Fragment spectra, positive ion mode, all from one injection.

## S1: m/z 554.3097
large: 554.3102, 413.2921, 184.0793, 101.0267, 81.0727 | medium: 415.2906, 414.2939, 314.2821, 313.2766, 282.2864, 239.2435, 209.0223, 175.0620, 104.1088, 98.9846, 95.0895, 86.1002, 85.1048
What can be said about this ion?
Composition C25H49NO10P+; not identified further. Class: Glycerophospholipids. Elutes at 3.1 min.
Fragment ions: 98.9846: H4O4P+ | 104.1088: C5H14NO+ | 175.0620: C7H11O5+ | 413.2921: C23H41O6+ | 554.3102: C25H49NO10P+ precursor

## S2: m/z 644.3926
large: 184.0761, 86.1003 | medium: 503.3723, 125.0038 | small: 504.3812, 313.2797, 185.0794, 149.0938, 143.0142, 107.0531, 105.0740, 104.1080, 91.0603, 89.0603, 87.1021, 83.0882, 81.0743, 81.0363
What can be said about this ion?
Composition C33H59NO9P+; not identified further. Class: Glycerophospholipids. Elutes at 3.5 min.
Fragment ions: 503.3723: C31H51O5+

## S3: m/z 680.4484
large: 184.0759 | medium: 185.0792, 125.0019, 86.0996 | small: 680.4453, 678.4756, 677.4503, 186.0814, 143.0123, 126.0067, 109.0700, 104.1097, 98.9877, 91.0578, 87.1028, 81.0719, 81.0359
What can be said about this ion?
Composition C34H67NO10P+; not identified further. Class: Glycerophospholipids. Elutes at 3.6 min.

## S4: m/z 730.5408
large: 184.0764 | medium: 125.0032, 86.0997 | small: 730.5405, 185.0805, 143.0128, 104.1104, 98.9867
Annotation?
Composition C40H77NO8P+; not identified further. Class: Glycerophospholipids. Elutes at 5.2 min.

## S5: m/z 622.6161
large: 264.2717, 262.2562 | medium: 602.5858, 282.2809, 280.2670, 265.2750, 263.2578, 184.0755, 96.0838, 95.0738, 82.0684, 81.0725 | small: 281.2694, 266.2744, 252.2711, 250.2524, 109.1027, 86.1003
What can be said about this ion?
ceramide; Cer 40:1;O2; C40H79NO3; [M+H]+. Elutes at 7.1 min.
Fragment ions: 109.1027: C8H13+ | 252.2711: C17H34N+ | 264.2717: C18H34N+ | 282.2809: C18H36NO+

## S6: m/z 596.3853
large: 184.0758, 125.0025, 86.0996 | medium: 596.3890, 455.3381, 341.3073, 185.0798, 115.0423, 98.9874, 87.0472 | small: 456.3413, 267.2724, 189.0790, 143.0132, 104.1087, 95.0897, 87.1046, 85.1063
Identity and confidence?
No annotation. Elutes at 3.3 min.

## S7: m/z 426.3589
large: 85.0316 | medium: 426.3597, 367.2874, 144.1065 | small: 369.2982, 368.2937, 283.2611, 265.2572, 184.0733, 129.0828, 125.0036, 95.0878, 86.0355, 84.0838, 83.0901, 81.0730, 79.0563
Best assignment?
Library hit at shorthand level: CAR 18:1 | C25H47NO4 | [M+H]+. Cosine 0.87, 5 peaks. Elutes at 3.4 min.
Fragment ions: 367.2874: C22H39O4+ (C3H9N lost) | 426.3597: C25H48NO4+ precursor

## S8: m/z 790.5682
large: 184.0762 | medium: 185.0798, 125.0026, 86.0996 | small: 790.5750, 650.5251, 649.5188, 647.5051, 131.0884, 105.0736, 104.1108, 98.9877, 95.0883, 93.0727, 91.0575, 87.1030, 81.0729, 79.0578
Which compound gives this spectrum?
[M+H]+ of PC O-38:7, C46H80NO7P. Elutes at 5.5 min.

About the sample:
Source: Mus musculus
Mass spectrometer: maXis
Study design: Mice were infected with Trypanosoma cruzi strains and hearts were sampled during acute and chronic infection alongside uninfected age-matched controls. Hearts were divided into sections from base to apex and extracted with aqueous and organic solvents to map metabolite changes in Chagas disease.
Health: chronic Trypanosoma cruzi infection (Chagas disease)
Material: heart tissue
Title: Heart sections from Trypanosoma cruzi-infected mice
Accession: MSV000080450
